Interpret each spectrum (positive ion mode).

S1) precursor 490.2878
70.0650 [3]
72.0807 [5] C4H10N+
74.0599 [10] C3H8NO+
84.0445 [4]
86.0964 [12] C5H12N+
101.0709 [7] C4H9N2O+
128.1068 [2]
169.1337 [3]
173.1287 [100] C8H17N2O2+
185.1655 [3]
187.1445 [91] C9H19N2O2+
189.1238 [9] C8H17N2O3+
197.1288 [4] C10H17N2O2+
201.1238 [38] C9H17N2O3+
213.1608 [3]
215.1397 [41] C10H19N2O3+
215.1615 [3]
258.1448 [2]
284.1616 [22]
290.1723 [19]
302.1724 [22]
369.2504 [3]
397.2464 [5] C19H33N4O5+ loss of C2H7NO3
Call: Ion C21H40N5O8+, likely [M+H]+ of C21H39N5O8; structure open. Estimated probability 1.00. tR 189 s.

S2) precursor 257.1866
57.0698 [3]
69.0335 [3]
70.0650 [17] C4H8N+
84.0441 [10] C4H6NO+
84.0809 [4] C5H10N+
89.0351 [4]
95.0608 [3]
96.0439 [4] C5H6NO+
103.0548 [3]
110.0710 [11]
120.0808 [33] C8H10N+
121.0647 [11] C8H9O+
121.0757 [4] C7H9N2+
123.0920 [5] C7H11N2+
136.0995 [5]
137.0708 [8] C7H9N2O+
137.1073 [7] C8H13N2+
149.0714 [8]
156.0773 [9]
167.0819 [12]
179.1547 [14] C11H19N2+ loss of C2H6O3
180.1624 [33]
193.1705 [13] C12H21N2+ loss of CH2O2 + H2O
209.1654 [90] C12H21N2O+ loss of CH4O2
221.1652 [12] C13H21N2O+ loss of 2 H2O
239.1762 [100] C13H23N2O2+ loss of H2O
Call: Ion C13H25N2O3+, likely [M+H]+ of C13H24N2O3; structure open. Estimated probability 0.91. tR 189 s.

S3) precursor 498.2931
70.0650 [61] C4H8N+
72.0806 [7] C4H10N+
98.0965 [6] C6H12N+
112.1122 [4]
153.1024 [24] C8H13N2O+
169.1339 [93] C9H17N2O+
181.0980 [6] C9H13N2O2+
197.1290 [100] C10H17N2O2+
252.1720 [8]
280.1656 [7] C14H22N3O3+
294.1821 [13] C15H24N3O3+
302.1729 [20]
365.2567 [29]
421.6726 [4]
Call: Ion C23H40N5O7+, likely [M+H]+ of C23H39N5O7; structure open. Likely class: Polypeptides. Estimated probability 0.97. tR 189 s.

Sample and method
Source: Burkholderia
Mass spectrometer: Orbitrap ID-X
Extract: butanol
Medium: M20
Method: Orbitrap ID-X LC-MS/MS
Data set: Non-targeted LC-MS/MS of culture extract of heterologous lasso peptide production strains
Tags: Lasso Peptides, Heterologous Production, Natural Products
